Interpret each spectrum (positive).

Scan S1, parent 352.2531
(57.0706,6) C4H9+,
(67.0550,8) C5H7+,
(69.0706,9) C5H9+,
(81.0705,15) C6H9+,
(83.0862,9) C6H11+,
(93.0704,6) C7H9+,
(95.0860,21) C7H11+,
(97.1018,6) C7H13+,
(107.0859,6) C8H11+,
(109.1016,14) C8H13+,
(119.0859,6) C9H11+,
(121.1015,8) C9H13+,
(123.1173,6) C9H15+,
(124.0066,55) C2H6NO3S+,
(133.1013,8) C10H13+,
(171.1169,9) C13H15+,
(173.0966,5),
(173.1328,6) C13H17+,
(189.1274,6) C13H17O+,
(217.1227,9),
(252.2686,13) C17H34N+ loss of H4O4S,
(289.1801,9),
(303.1952,5),
(319.1887,7),
(321.2049,5),
(334.2408,100) C17H36NO3S+ loss of H2O,
(335.2440,20),
(352.2513,42) precursor
Call: Ion C17H38NO4S+, likely [M+H]+ of C17H37NO4S; structure open. Elutes at 9.9 min.
Candidates for C17H37NO4S [M+H]+, with the chance of each: 0.30 Capnine, CC(C)CCCCCCCCCCCC(O)C(N)CS(=O)(=O)O; 0.08 CCCCCCCCCCCCCCC(O)C(N)CS(=O)(=O)O (in silico); 0.62 something else

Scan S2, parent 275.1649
(81.0705,18) C6H9+,
(93.0704,16) C7H9+,
(95.0861,16) C7H11+,
(105.0703,12) C8H9+,
(107.0859,16) C8H11+,
(109.1016,12) C8H13+,
(119.0858,16) C9H11+,
(121.1015,19) C9H13+,
(133.1013,18) C10H13+,
(135.1169,13) C10H15+,
(137.0598,41) C8H9O2+,
(145.1013,15) C11H13+,
(147.1169,18) C11H15+,
(149.0962,25) C10H13O+,
(157.1013,11) C12H13+,
(159.1169,18) C12H15+,
(171.1170,13) C13H15+,
(173.0963,11) C12H13O+,
(175.1119,15) C12H15O+,
(187.1118,13) C13H15O+ loss of C4H8O2,
(201.1638,15) C15H21+ loss of C2H2O3,
(215.1433,20) C15H19O+ loss of C2H4O2,
(229.1589,32) C16H21O+ loss of CH2O2,
(257.1537,23) C17H21O2+ loss of H2O,
(273.1487,14),
(273.1850,23),
(273.3260,25),
(275.1642,100) precursor
Call: Composition C17H23O3+; not identified further. Elutes at 9.9 min.

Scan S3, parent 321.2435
(67.0550,12) C5H7+,
(69.0706,13) C5H9+,
(81.0705,25) C6H9+,
(93.0704,19) C7H9+,
(95.0861,26) C7H11+,
(97.0653,13) C6H9O+,
(99.0810,12) C6H11O+,
(105.0703,13) C8H9+,
(107.0860,18) C8H11+,
(109.0652,28) C7H9O+,
(109.1016,17) C8H13+,
(113.0601,16) C6H9O2+,
(119.0858,19) C9H11+,
(121.1015,18) C9H13+,
(123.0807,12) C8H11O+,
(133.1013,15) C10H13+,
(135.0806,13) C9H11O+,
(135.1170,12) C10H15+,
(145.1013,12) C11H13+,
(147.1169,14) C11H15+,
(163.1118,12) C11H15O+,
(165.1276,29) C11H17O+,
(271.1692,12),
(288.1957,19),
(289.1801,36),
(289.2162,71) C19H29O2+ loss of CH4O,
(290.2202,13),
(321.2422,100) precursor
Call: Composition C20H33O3+; not identified further. Elutes at 9.9 min.

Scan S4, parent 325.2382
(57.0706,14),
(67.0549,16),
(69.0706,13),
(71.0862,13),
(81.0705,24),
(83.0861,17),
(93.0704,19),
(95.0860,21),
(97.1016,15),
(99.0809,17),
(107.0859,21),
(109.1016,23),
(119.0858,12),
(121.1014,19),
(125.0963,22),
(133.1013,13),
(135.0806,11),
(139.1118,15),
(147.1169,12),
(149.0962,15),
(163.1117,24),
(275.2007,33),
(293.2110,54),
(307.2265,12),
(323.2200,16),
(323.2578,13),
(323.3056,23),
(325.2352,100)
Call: No annotation. Elutes at 9.9 min.

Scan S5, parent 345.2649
(57.0706,35) C4H9+,
(69.0706,47) C5H9+,
(81.0705,67) C6H9+,
(85.1018,62) C6H13+,
(93.0704,48) C7H9+,
(95.0861,90) C7H11+,
(107.0860,50) C8H11+,
(109.1016,43) C8H13+,
(113.0965,89) C7H13O+,
(119.0858,41) C9H11+,
(121.1015,79) C9H13+,
(133.1014,39) C10H13+,
(139.1119,54) C9H15O+,
(147.1170,43) C11H15+,
(149.0963,48) C10H13O+,
(165.1275,43) C11H17O+,
(171.1169,33) C13H15+,
(185.1176,38) C10H17O3+,
(217.1437,34) C11H21O4+,
(251.2010,33) C16H27O2+ loss of C3H10O3,
(277.2165,100) C18H29O2+ loss of CH8O3,
(279.1954,35) C17H27O3+ loss of C2H10O2,
(285.1485,44),
(285.1848,37),
(295.2268,51) C18H31O3+ loss of CH6O2,
(297.2061,47) C17H29O4+ loss of C2H8O,
(309.2425,85) C19H33O3+ loss of 2 H2O,
(313.1427,40)
Call: Ion C19H37O5+, likely [M+H]+ of C19H36O5; structure open. Elutes at 10.0 min.

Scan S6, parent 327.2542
(57.0706,53) C4H9+,
(67.0550,43) C5H7+,
(71.0863,40) C5H11+,
(81.0705,70) C6H9+,
(83.0862,48) C6H11+,
(85.1018,83) C6H13+,
(93.0704,51) C7H9+,
(95.0861,89) C7H11+,
(97.1017,45) C7H13+,
(107.0860,57) C8H11+,
(109.1016,60) C8H13+,
(113.0964,98) C7H13O+,
(121.1014,80) C9H13+,
(125.0963,47) C8H13O+,
(133.1013,43) C10H13+,
(139.1118,87) C9H15O+,
(147.1169,49) C11H15+,
(149.0963,50) C10H13O+,
(155.1067,39) C9H15O2+,
(163.1118,50) C11H15O+,
(183.1381,40) C11H19O2+,
(267.1377,40),
(275.2005,61) C18H27O2+ loss of CH8O2,
(277.2164,100) C18H29O2+ loss of CH6O2,
(293.2112,93) C18H29O3+ loss of CH6O,
(294.2144,67),
(309.2423,66) C19H33O3+ loss of H2O,
(325.2355,91)
Call: Ion C19H35O4+, likely [M+H]+ of C19H34O4; structure open. Elutes at 10.0 min.

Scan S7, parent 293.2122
(55.0550,9) C4H7+,
(67.0549,18) C5H7+,
(69.0706,9) C5H9+,
(81.0705,23) C6H9+,
(83.0861,10) C6H11+,
(93.0704,16) C7H9+,
(95.0497,16) C6H7O+,
(95.0861,22) C7H11+,
(107.0860,15) C8H11+,
(109.1016,20) C8H13+,
(119.0858,10) C9H11+,
(121.1014,15) C9H13+,
(125.0963,9) C8H13O+,
(133.1013,12) C10H13+,
(135.1169,12) C10H15+,
(137.0962,9) C9H13O+,
(145.1013,12) C11H13+,
(147.1170,9) C11H15+,
(149.0962,13) C10H13O+,
(151.1119,11) C10H15O+,
(159.1170,9) C12H15+,
(163.1118,24) C11H15O+,
(195.1381,10) C12H19O2+ loss of C6H10O,
(209.1174,10) C12H17O3+ loss of C6H12,
(237.1124,16),
(275.2007,25) C18H27O2+ loss of H2O,
(277.2163,12),
(293.2106,100) precursor
Call: Composition C18H29O3+; not identified further. May be an in-source fragment of S4. Elutes at 10.0 min.

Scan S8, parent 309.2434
(67.0549,33) C5H7+,
(69.0706,29) C5H9+,
(71.0862,38) C5H11+,
(79.0549,27) C6H7+,
(81.0705,46) C6H9+,
(83.0861,23) C6H11+,
(93.0704,40) C7H9+,
(95.0861,51) C7H11+,
(99.0809,40) C6H11O+,
(105.0703,28) C8H9+,
(107.0860,41) C8H11+,
(109.1016,38) C8H13+,
(119.0858,29) C9H11+,
(121.1015,31) C9H13+,
(125.0963,36) C8H13O+,
(133.1013,34) C10H13+,
(135.1170,26) C10H15+,
(145.1012,24) C11H13+,
(147.1170,24) C11H15+,
(151.1119,62) C10H15O+,
(161.1326,27) C12H17+,
(163.1118,28) C11H15O+,
(203.1280,23),
(275.2004,25) C18H27O2+ loss of CH6O,
(277.1802,31),
(277.2164,100) C18H29O2+ loss of CH4O,
(307.2262,31),
(309.2421,61) precursor
Call: Composition C19H33O3+; not identified further. May be an in-source fragment of S5. Elutes at 10.0 min.

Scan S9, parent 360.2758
(67.0549,19) C5H7+,
(81.0705,33) C6H9+,
(93.0704,26) C7H9+,
(95.0861,31) C7H11+,
(97.0654,28) C6H9O+,
(99.0809,23) C6H11O+,
(107.0860,29) C8H11+,
(109.1016,32) C8H13+,
(119.0857,27) C9H11+,
(121.1014,22) C9H13+,
(123.0807,18) C8H11O+,
(125.0963,19) C8H13O+,
(133.1013,24) C10H13+,
(135.0807,19) C9H11O+,
(135.1169,18) C10H15+,
(137.0963,21) C9H13O+,
(139.1118,18) C9H15O+,
(145.1015,18) C11H13+,
(163.1119,20) C11H15O+,
(273.1851,24),
(275.2007,23) C18H27O2+ loss of CH11NO3,
(291.1955,37),
(293.2114,67) C18H29O3+ loss of CH9NO2,
(299.1635,22),
(301.1790,22),
(307.2264,24) C19H31O3+ loss of 2 H2O + NH3,
(325.2373,100) C19H33O4+ loss of H2O + NH3,
(329.1748,22)
Call: Ion C19H38NO5+, likely [M+NH4]+ of C19H34O5; structure open. Elutes at 10.0 min.

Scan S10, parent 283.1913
(57.0706,23) C4H9+,
(69.0705,18) C5H9+,
(71.0862,48) C5H11+,
(85.1017,31) C6H13+,
(95.0860,57) C7H11+,
(107.0859,28) C8H11+,
(109.1015,60) C8H13+,
(121.1014,31) C9H13+,
(123.1170,39) C9H15+,
(135.0805,31) C9H11O+,
(135.1170,19) C10H15+,
(139.0755,21) C8H11O2+,
(149.0962,25) C10H13O+,
(151.1482,18) C11H19+,
(153.0911,27) C9H13O2+,
(163.1481,51) C12H19+,
(165.1638,49) C12H21+,
(173.1326,16) C13H17+,
(187.1484,17) C14H19+ loss of C2H8O4,
(191.1431,19) C13H19O+ loss of C3H8O3,
(195.1017,31) C11H15O3+ loss of C5H12O,
(205.1588,38) C14H21O+ loss of C2H6O3,
(209.1537,36) C13H21O2+ loss of C3H6O2,
(233.1535,42) C15H21O2+ loss of CH6O2,
(235.1694,14) C15H23O2+ loss of CH4O2,
(251.1642,24) C15H23O3+ loss of CH4O,
(265.1800,18) C16H25O3+ loss of H2O,
(283.1902,100) precursor
Call: Composition C16H27O4+; not identified further. Elutes at 10.0 min.

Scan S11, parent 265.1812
(67.0549,17) C5H7+,
(81.0705,32) C6H9+,
(93.0704,22) C7H9+,
(95.0860,41) C7H11+,
(97.0653,20) C6H9O+,
(107.0859,28) C8H11+,
(109.1016,29) C8H13+,
(119.0858,22) C9H11+,
(121.1014,28) C9H13+,
(123.0807,19) C8H11O+,
(133.1013,26) C10H13+,
(135.0805,22) C9H11O+,
(135.1169,23) C10H15+,
(147.1169,20) C11H15+,
(149.0962,24) C10H13O+,
(149.1326,17) C11H17+,
(173.1327,19) C13H17+ loss of C3H8O3,
(187.1483,18) C14H19+ loss of C2H6O3,
(189.1638,24) C14H21+ loss of C2H4O3,
(191.1431,20) C13H19O+ loss of C3H6O2,
(205.1588,26) C14H21O+ loss of C2H4O2,
(233.1537,37) C15H21O2+ loss of CH4O,
(235.1693,74) C15H23O2+ loss of CH2O,
(247.1693,22) C16H23O2+ loss of H2O,
(249.1849,20),
(263.1640,21),
(263.2004,19),
(265.1795,100) precursor
Call: Composition C16H25O3+; not identified further. Possibly an in-source product of S10. Elutes at 10.0 min.

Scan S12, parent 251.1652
(67.0549,16) C5H7+,
(69.0706,11) C5H9+,
(79.0548,12) C6H7+,
(81.0705,33) C6H9+,
(83.0497,10) C5H7O+,
(93.0704,23) C7H9+,
(95.0497,11) C6H7O+,
(95.0860,38) C7H11+,
(97.0653,19) C6H9O+,
(107.0860,20) C8H11+,
(109.0652,12) C7H9O+,
(109.1016,24) C8H13+,
(113.0601,10) C6H9O2+,
(119.0858,11) C9H11+,
(121.1014,28) C9H13+,
(123.0807,10) C8H11O+,
(125.0599,26) C7H9O2+,
(131.0856,11) C10H11+,
(133.1013,13) C10H13+,
(135.1170,14) C10H15+,
(137.0962,10) C9H13O+,
(147.1169,9) C11H15+,
(163.1480,12) C12H19+ loss of C3H4O3,
(181.1588,52) C12H21O+ loss of C3H2O2,
(223.1694,14) C14H23O2+ loss of CO,
(233.1537,13) C15H21O2+ loss of H2O,
(249.1850,27),
(251.1639,100) precursor
Call: Composition C15H23O3+; not identified further. Possibly an in-source product of S10. Elutes at 10.0 min.

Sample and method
Listed for the study as a whole: Synechococcus, environmental samples
Instrument: Q Exactive HF-X
Preparation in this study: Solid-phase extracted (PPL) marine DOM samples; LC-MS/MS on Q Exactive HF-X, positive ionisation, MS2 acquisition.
Run details: method: positive mode, MS2, Q Exactive HF-X
Dataset: DOM Interlab-LCMS 2021 - lab 18
